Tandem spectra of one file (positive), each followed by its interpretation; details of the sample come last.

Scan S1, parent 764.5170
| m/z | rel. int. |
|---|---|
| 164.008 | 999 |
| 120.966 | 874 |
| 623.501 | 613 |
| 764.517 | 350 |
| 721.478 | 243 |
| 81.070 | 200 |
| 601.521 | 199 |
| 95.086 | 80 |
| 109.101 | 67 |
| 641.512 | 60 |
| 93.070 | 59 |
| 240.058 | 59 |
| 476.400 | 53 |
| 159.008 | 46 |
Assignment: Likely formula C41H76NO8P ([M+Na]+, ion C41H76NNaO8P+). Class: Glycerophospholipids. Retention time: 18.9 min.
Peaks:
81.070 C6H9+
93.070 C7H9+
95.086 C7H11+
109.101 C8H13+
164.008 C2H8NNaO4P+
601.521 C39H69O4+
623.501 C39H68NaO4+
721.478 C39H71NaO8P+ loss of C2H5N
764.517 C41H76NNaO8P+ precursor

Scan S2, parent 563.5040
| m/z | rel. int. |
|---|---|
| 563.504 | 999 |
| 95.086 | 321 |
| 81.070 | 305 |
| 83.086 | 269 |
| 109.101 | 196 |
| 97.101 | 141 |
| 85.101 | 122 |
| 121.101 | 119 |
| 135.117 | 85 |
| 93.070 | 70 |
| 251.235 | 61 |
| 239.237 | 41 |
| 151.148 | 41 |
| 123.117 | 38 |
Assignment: Likely formula C36H68O5 ([M+H-H2O]+, ion C36H67O4+). Class: Glycerolipids. Retention time: 18.9 min.
Peaks:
81.070 C6H9+
83.086 C6H11+
85.101 C6H13+
93.070 C7H9+
95.086 C7H11+
97.101 C7H13+
109.101 C8H13+
121.101 C9H13+
123.117 C9H15+
135.117 C10H15+
151.148 C11H19+
239.237 C16H31O+
563.504 C36H67O4+ precursor

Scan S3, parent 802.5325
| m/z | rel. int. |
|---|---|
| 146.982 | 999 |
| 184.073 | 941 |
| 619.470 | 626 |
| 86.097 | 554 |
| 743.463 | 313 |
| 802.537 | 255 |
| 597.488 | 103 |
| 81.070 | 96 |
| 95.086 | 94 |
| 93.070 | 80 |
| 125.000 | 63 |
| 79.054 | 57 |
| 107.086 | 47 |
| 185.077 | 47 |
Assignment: Ion formula C44H78NNaO8P+; adduct and structure open. Class: Glycerophospholipids. Retention time: 19.0 min.
Peaks:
79.054 C6H7+
81.070 C6H9+
86.097 C5H12N+
93.070 C7H9+
95.086 C7H11+
107.086 C8H11+
146.982 C2H5NaO4P+
743.463 C41H69NaO8P+ loss of C3H9N
802.537 C44H78NNaO8P+ precursor

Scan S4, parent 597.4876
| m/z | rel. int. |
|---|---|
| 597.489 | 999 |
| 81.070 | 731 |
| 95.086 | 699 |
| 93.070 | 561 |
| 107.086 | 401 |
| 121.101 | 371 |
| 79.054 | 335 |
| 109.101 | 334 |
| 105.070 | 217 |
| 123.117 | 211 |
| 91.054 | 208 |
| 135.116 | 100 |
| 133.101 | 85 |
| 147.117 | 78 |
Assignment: Ion formula C39H65O4+; adduct and structure open. Class: Glycerolipids. Retention time: 19.0 min.
Peaks:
79.054 C6H7+
81.070 C6H9+
91.054 C7H7+
93.070 C7H9+
95.086 C7H11+
105.070 C8H9+
107.086 C8H11+
109.101 C8H13+
121.101 C9H13+
123.117 C9H15+
133.101 C10H13+
135.116 C10H15+
147.117 C11H15+
597.489 C39H65O4+ precursor

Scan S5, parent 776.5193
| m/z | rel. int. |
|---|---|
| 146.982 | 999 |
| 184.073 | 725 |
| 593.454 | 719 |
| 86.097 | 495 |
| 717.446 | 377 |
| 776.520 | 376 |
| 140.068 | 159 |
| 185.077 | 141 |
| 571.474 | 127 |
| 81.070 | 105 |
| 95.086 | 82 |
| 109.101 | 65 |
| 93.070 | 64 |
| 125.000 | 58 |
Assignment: Likely formula C42H76NO8P ([M+Na]+, ion C42H76NNaO8P+). Class: Glycerophospholipids. Retention time: 19.1 min.
Peaks:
81.070 C6H9+
86.097 C5H12N+
93.070 C7H9+
95.086 C7H11+
109.101 C8H13+
140.068 C5H11NNaO2+
146.982 C2H5NaO4P+
571.474 C37H63O4+
717.446 C39H67NaO8P+ loss of C3H9N
776.520 C42H76NNaO8P+ precursor

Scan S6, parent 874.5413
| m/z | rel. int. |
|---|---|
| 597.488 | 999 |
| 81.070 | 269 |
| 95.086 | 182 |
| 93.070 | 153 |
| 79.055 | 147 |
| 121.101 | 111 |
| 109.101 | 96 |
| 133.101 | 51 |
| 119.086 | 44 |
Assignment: PI 36:5, C45H77O13P, [M+NH4]+; phosphatidylinositol by its class-specific fragments. Retention time: 19.1 min.
Peaks:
79.055 C6H7+
81.070 C6H9+
93.070 C7H9+
95.086 C7H11+
109.101 C8H13+
119.086 C9H11+
121.101 C9H13+
133.101 C10H13+

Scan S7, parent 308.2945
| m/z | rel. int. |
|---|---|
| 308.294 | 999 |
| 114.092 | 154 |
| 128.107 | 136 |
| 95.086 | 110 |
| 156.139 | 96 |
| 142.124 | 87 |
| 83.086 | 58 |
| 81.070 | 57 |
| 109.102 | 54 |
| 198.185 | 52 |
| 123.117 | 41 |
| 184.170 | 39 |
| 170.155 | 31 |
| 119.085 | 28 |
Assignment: Likely formula C20H37NO ([M+H]+, ion C20H38NO+). Retention time: 19.2 min.
Peaks:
81.070 C6H9+
83.086 C6H11+
95.086 C7H11+
109.102 C8H13+
114.092 C6H12NO+
119.085 C9H11+
123.117 C9H15+
128.107 C7H14NO+
142.124 C8H16NO+
156.139 C9H18NO+
184.170 C11H22NO+
198.185 C12H24NO+
308.294 C20H38NO+ precursor

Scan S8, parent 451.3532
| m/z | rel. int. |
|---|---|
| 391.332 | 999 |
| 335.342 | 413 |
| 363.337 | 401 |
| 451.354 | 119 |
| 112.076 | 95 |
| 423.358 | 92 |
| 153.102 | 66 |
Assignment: Ion formula C26H47N2O4+; adduct and structure open. Class: Carboxylic acids and derivatives. Retention time: 19.3 min.
Peaks:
112.076 C6H10NO+
153.102 C8H13N2O+
335.342 C22H43N2+
363.337 C23H43N2O+ loss of C3H4O3
391.332 C24H43N2O2+ loss of C2H4O2
423.358 C25H47N2O3+ loss of CO
451.354 C26H47N2O4+ precursor

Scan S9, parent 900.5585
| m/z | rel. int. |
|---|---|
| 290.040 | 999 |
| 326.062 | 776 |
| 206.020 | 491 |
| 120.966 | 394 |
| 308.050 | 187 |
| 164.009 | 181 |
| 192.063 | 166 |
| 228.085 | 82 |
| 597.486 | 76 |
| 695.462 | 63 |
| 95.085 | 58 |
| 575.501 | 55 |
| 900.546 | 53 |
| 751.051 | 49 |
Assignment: Likely formula C45H84NO13P ([M+Na]+, ion C45H84NNaO13P+). Class: Glycerophospholipids. Retention time: 19.3 min.
Ranked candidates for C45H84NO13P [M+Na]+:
CCCCCC=CCC=CCCCCCCCC(=O)OC(COC(=O)CCCCCCCCCCCCCCC)COP(=O)(O)OCCNCC1(O)OCC(O)C(O)C1O, p=23%
CCCCCC=CCC=CCCCCCCCC(=O)OC(COC(=O)CCCCCCCCCCCCCCC)COP(=O)(O)OCCNC1OC(CO)C(O)C(O)C1O, p=4%
not listed, p=73%
Peaks:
95.085 C7H11+
164.009 C2H8NNaO4P+
192.063 C8H11NNaO3+
206.020 C4H10NNaO5P+
228.085 C8H15NNaO5+
290.040 C8H14NNaO7P+

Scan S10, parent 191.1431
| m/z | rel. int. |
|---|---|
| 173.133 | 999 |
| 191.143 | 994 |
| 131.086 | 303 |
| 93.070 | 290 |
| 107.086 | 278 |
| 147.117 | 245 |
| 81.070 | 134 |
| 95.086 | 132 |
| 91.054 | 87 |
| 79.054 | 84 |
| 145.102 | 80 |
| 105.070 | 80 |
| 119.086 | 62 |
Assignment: Ion formula C13H19O+; adduct and structure open. Retention time: 19.4 min.
Peaks:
79.054 C6H7+
81.070 C6H9+
91.054 C7H7+
93.070 C7H9+ loss of C6H10O
95.086 C7H11+ loss of C6H8O
105.070 C8H9+ loss of C5H10O
107.086 C8H11+ loss of C5H8O
119.086 C9H11+ loss of C4H8O
131.086 C10H11+ loss of C3H8O
145.102 C11H13+ loss of C2H6O
147.117 C11H15+ loss of C2H4O
173.133 C13H17+ loss of H2O
191.143 C13H19O+ precursor

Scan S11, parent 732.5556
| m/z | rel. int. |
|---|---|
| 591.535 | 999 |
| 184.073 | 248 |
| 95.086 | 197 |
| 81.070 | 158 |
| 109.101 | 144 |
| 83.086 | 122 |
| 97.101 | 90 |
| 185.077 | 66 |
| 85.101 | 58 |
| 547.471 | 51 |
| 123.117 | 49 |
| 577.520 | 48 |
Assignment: Ion formula C40H79NO8P+; adduct and structure open. Class: Glycerophospholipids. Retention time: 19.4 min.
Peaks:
81.070 C6H9+
83.086 C6H11+
85.101 C6H13+
95.086 C7H11+
97.101 C7H13+
109.101 C8H13+
123.117 C9H15+
184.073 C5H15NO4P+
547.471 C35H63O4+
577.520 C37H69O4+
591.535 C38H71O4+

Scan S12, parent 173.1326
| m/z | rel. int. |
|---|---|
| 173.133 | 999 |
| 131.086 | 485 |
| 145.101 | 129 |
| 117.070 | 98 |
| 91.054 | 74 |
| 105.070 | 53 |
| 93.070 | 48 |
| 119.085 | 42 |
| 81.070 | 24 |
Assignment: Ion formula C13H17+; adduct and structure open. Retention time: 19.4 min.
Peaks:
81.070 C6H9+ loss of C7H8
91.054 C7H7+ loss of C6H10
93.070 C7H9+ loss of C6H8
105.070 C8H9+ loss of C5H8
117.070 C9H9+ loss of C4H8
119.085 C9H11+ loss of C4H6
131.086 C10H11+ loss of C3H6
145.101 C11H13+ loss of C2H4
173.133 C13H17+ precursor

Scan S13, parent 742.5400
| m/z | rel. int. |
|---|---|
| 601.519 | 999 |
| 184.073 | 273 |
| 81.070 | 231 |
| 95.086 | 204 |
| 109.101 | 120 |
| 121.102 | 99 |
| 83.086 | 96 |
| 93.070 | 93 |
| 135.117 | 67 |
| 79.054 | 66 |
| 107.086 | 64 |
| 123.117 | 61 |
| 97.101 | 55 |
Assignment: Ion formula C41H77NO8P+; adduct and structure open. Class: Glycerophospholipids. Retention time: 19.6 min.
Peaks:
79.054 C6H7+
81.070 C6H9+
83.086 C6H11+
93.070 C7H9+
95.086 C7H11+
97.101 C7H13+
107.086 C8H11+
109.101 C8H13+
121.102 C9H13+
123.117 C9H15+
135.117 C10H15+
184.073 C5H15NO4P+
601.519 C39H69O4+

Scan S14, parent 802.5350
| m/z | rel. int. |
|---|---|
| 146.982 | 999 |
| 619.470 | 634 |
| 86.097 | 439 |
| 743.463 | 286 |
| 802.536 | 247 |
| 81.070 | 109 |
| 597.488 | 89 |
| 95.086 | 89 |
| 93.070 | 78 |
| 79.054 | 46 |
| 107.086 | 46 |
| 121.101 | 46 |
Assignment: Ion formula C44H78NNaO8P+; adduct and structure open. Class: Glycerophospholipids. Retention time: 19.8 min.
Peaks:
79.054 C6H7+
81.070 C6H9+
86.097 C5H12N+
93.070 C7H9+
95.086 C7H11+
107.086 C8H11+
121.101 C9H13+
146.982 C2H5NaO4P+
743.463 C41H69NaO8P+ loss of C3H9N
802.536 C44H78NNaO8P+ precursor

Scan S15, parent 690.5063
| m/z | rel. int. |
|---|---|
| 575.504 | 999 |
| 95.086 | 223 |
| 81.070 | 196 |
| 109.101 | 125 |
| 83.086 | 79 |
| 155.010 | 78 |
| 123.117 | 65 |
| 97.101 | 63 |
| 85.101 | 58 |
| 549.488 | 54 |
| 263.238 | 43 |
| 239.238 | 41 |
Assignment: Ion formula C37H73NO8P+; adduct and structure open. Class: Glycerophospholipids. Retention time: 19.8 min.
Peaks:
81.070 C6H9+
83.086 C6H11+
85.101 C6H13+
95.086 C7H11+
97.101 C7H13+
109.101 C8H13+
123.117 C9H15+
155.010 C3H8O5P+
239.238 C16H31O+
263.238 C18H31O+
549.488 C35H65O4+

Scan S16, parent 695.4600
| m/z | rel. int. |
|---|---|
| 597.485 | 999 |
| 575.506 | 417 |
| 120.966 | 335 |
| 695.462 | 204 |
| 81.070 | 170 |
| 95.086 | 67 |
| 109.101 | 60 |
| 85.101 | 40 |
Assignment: Likely formula C37H69O8P ([M+Na]+, ion C37H69NaO8P+). Class: Glycerophospholipids. Retention time: 19.8 min.
Peaks:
81.070 C6H9+
85.101 C6H13+
95.086 C7H11+
109.101 C8H13+
597.485 C37H66NaO4+ loss of H3PO4
695.462 C37H69NaO8P+ precursor

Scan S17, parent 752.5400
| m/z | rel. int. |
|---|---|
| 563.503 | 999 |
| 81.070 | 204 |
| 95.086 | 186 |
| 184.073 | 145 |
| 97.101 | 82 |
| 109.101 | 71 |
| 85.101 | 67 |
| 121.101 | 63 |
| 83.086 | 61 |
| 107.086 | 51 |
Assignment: phosphatidylglycerol (or its isomer BMP); PG 33:1; C39H75O10P; [M+NH4]+. Retention time: 19.8 min.
Peaks:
81.070 C6H9+
83.086 C6H11+
85.101 C6H13+
95.086 C7H11+
97.101 C7H13+
107.086 C8H11+
109.101 C8H13+
121.101 C9H13+
563.503 C36H67O4+

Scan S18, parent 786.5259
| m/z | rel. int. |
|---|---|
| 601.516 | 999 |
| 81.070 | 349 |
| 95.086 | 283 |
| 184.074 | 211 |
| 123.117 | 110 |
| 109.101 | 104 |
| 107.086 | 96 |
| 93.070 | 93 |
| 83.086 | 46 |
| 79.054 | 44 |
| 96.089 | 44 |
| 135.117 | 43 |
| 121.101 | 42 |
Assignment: [M+H]+ of PS 36:3, C42H76NO10P (rule-based lipid annotation). Retention time: 19.9 min.
Peaks:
79.054 C6H7+
81.070 C6H9+
83.086 C6H11+
93.070 C7H9+
95.086 C7H11+
107.086 C8H11+
109.101 C8H13+
121.101 C9H13+
123.117 C9H15+
135.117 C10H15+

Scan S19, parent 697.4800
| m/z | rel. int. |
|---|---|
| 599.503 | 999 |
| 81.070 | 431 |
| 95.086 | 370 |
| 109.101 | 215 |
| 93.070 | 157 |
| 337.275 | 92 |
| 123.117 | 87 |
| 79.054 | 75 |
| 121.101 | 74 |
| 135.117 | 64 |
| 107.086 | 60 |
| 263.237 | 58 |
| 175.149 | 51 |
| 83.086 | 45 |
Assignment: Likely formula C39H69O8P ([M+H]+, ion C39H70O8P+). Class: Glycerophospholipids. Retention time: 20.1 min.
Peaks:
79.054 C6H7+
81.070 C6H9+
83.086 C6H11+
93.070 C7H9+
95.086 C7H11+
107.086 C8H11+
109.101 C8H13+
121.101 C9H13+
123.117 C9H15+
135.117 C10H15+
175.149 C13H19+
263.237 C18H31O+
337.275 C21H37O3+
599.503 C39H67O4+ loss of H3PO4

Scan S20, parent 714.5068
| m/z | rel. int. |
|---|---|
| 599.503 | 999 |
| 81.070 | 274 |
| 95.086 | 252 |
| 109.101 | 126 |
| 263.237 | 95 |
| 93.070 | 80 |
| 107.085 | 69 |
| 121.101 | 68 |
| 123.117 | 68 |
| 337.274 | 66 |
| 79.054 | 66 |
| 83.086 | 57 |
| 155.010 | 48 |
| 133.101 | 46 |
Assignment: Ion formula C39H73NO8P+; adduct and structure open. Class: Glycerophospholipids. Retention time: 20.1 min.
Peaks:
79.054 C6H7+
81.070 C6H9+
83.086 C6H11+
93.070 C7H9+
95.086 C7H11+
107.085 C8H11+
109.101 C8H13+
121.101 C9H13+
123.117 C9H15+
133.101 C10H13+
155.010 C3H8O5P+
263.237 C18H31O+
337.274 C21H37O3+

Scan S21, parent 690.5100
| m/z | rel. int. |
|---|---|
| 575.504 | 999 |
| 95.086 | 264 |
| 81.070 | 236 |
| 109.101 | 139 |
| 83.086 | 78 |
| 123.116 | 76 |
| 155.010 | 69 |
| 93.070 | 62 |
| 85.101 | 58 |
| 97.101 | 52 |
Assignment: Ion formula C37H73NO8P+; adduct and structure open. Class: Glycerophospholipids. Retention time: 20.2 min.
Peaks:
81.070 C6H9+
83.086 C6H11+
85.101 C6H13+
93.070 C7H9+
95.086 C7H11+
97.101 C7H13+
109.101 C8H13+
123.116 C9H15+
155.010 C3H8O5P+

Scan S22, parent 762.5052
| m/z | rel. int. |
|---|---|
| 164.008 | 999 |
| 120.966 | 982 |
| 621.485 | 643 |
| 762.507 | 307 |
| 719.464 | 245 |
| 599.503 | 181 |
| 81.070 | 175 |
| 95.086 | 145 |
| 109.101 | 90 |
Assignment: Likely formula C41H74NO8P ([M+Na]+, ion C41H74NNaO8P+). Class: Glycerophospholipids. Retention time: 20.3 min.
Peaks:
81.070 C6H9+
95.086 C7H11+
109.101 C8H13+
164.008 C2H8NNaO4P+
621.485 C39H66NaO4+
719.464 C39H69NaO8P+ loss of C2H5N
762.507 C41H74NNaO8P+ precursor

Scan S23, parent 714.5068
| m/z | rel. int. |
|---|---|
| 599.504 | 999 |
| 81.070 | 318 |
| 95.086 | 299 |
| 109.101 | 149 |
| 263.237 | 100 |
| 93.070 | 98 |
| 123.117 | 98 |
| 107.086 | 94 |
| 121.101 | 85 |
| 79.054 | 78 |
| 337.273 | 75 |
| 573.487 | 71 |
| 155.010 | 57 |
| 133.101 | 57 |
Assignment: Ion formula C39H73NO8P+; adduct and structure open. Class: Glycerophospholipids. Retention time: 20.6 min.
Peaks:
79.054 C6H7+
81.070 C6H9+
93.070 C7H9+
95.086 C7H11+
107.086 C8H11+
109.101 C8H13+
121.101 C9H13+
123.117 C9H15+
133.101 C10H13+
155.010 C3H8O5P+
263.237 C18H31O+
337.273 C21H37O3+
573.487 C37H65O4+

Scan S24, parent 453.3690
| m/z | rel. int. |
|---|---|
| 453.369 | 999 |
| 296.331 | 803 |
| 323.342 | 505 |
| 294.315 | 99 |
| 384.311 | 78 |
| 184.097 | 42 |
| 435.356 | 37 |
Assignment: Ion formula probably C26H49N2O4+. Retention time: 20.7 min.
Peaks:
184.097 C9H14NO3+
294.315 C20H40N+
296.331 C20H42N+
323.342 C21H43N2+
384.311 C22H42NO4+ loss of C4H7N
435.356 C26H47N2O3+ loss of H2O
453.369 C26H49N2O4+ precursor

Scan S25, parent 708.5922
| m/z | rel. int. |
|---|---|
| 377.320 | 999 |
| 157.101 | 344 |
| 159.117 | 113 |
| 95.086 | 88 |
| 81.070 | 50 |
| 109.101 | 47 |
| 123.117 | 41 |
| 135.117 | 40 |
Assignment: Likely formula C46H74O4 ([M+NH4]+, ion C46H78NO4+). Class: Steroids and steroid derivatives. Retention time: 21.1 min.
Ranked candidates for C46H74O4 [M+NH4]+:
CCCCCC=CCC=CCCCCCCCC(=O)OC1CCC2(C)C3CCC4(C)C(C(C)C=CC(C)C(C)C)CCC4C34C=CC2(C1)OO4, p=24%
Erinarol C, CCC=CCC=CCC=CCCCCCCCC(=O)OC1C=C2C3CCC(C(C)C=CC(C)C(C)C)C3(C)CCC2C2(C)CCC(O)CC12O, p=4%
not listed, p=72%
Peaks:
81.070 C6H9+
95.086 C7H11+
109.101 C8H13+
123.117 C9H15+
135.117 C10H15+
157.101 C12H13+
159.117 C12H15+
377.320 C28H41+

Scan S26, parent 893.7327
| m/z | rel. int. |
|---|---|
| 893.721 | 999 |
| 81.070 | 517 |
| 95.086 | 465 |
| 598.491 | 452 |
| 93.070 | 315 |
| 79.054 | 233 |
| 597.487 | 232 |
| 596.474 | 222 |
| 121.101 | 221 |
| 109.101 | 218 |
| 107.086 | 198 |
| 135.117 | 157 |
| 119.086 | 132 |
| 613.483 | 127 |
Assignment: Best formula C56H93NO6 as [M+NH4]+; not identified further. Retention time: 21.4 min.
Peaks:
79.054 C6H7+
81.070 C6H9+
93.070 C7H9+
95.086 C7H11+
107.086 C8H11+
109.101 C8H13+
119.086 C9H11+
121.101 C9H13+
135.117 C10H15+
596.474 C34H64N2O6+•
613.483 C39H65O5+

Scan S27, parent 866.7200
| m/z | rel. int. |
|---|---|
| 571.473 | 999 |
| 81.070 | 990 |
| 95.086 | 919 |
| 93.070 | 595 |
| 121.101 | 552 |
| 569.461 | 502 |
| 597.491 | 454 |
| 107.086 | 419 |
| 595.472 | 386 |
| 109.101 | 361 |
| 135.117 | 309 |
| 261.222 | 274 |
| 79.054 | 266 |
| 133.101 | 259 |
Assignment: Lipid: TG 52:7 (C55H92O6, [M+NH4]+). Retention time: 21.5 min.
Peaks:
79.054 C6H7+
81.070 C6H9+
93.070 C7H9+
95.086 C7H11+
107.086 C8H11+
109.101 C8H13+
121.101 C9H13+
133.101 C10H13+
135.117 C10H15+
261.222 C18H29O+
571.473 C37H63O4+
595.472 C39H63O4+
597.491 C39H65O4+

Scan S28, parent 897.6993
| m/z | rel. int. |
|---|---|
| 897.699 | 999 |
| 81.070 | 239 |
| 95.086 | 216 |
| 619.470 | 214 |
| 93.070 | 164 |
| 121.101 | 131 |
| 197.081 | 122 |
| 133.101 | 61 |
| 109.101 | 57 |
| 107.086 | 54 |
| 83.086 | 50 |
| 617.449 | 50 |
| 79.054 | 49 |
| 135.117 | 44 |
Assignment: Likely formula C57H94O6 ([M+Na]+, ion C57H94NaO6+). Class: Glycerolipids. Retention time: 21.6 min.
Peaks:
79.054 C6H7+
81.070 C6H9+
83.086 C6H11+
93.070 C7H9+
95.086 C7H11+
107.086 C8H11+
109.101 C8H13+
121.101 C9H13+
133.101 C10H13+
135.117 C10H15+
197.081 C10H13O4+
897.699 C57H94NaO6+ precursor

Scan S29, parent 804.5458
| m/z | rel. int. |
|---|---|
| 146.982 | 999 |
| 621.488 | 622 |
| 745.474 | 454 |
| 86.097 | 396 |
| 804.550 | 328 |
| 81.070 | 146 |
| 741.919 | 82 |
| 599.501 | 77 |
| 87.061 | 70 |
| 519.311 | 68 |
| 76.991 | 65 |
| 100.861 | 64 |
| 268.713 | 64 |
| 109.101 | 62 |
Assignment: Likely formula C44H80NO8P ([M+Na]+, ion C44H80NNaO8P+). Class: Glycerophospholipids. Retention time: 21.8 min.
Peaks:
81.070 C6H9+
86.097 C5H12N+
109.101 C8H13+
146.982 C2H5NaO4P+
804.550 C44H80NNaO8P+ precursor

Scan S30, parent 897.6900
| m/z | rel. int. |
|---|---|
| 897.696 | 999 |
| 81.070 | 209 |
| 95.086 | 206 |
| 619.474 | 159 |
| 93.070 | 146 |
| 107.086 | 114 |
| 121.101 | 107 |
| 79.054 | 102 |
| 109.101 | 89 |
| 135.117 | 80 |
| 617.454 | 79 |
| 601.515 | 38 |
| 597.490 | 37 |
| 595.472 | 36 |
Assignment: Likely formula C57H94O6 ([M+Na]+, ion C57H94NaO6+). Class: Glycerolipids. Retention time: 22.0 min.
Peaks:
79.054 C6H7+
81.070 C6H9+
93.070 C7H9+
95.086 C7H11+
107.086 C8H11+
109.101 C8H13+
121.101 C9H13+
135.117 C10H15+
597.490 C39H65O4+
601.515 C37H70NaO4+
617.454 C39H62NaO4+
619.474 C41H63O4+
897.696 C57H94NaO6+ precursor

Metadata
Source: Serratia plymuthica
MS platform: Q-Exactive
Preparation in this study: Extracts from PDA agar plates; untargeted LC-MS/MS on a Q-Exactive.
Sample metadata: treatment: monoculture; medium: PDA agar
Dataset: Fusarium - Serratia Interaction
Accession: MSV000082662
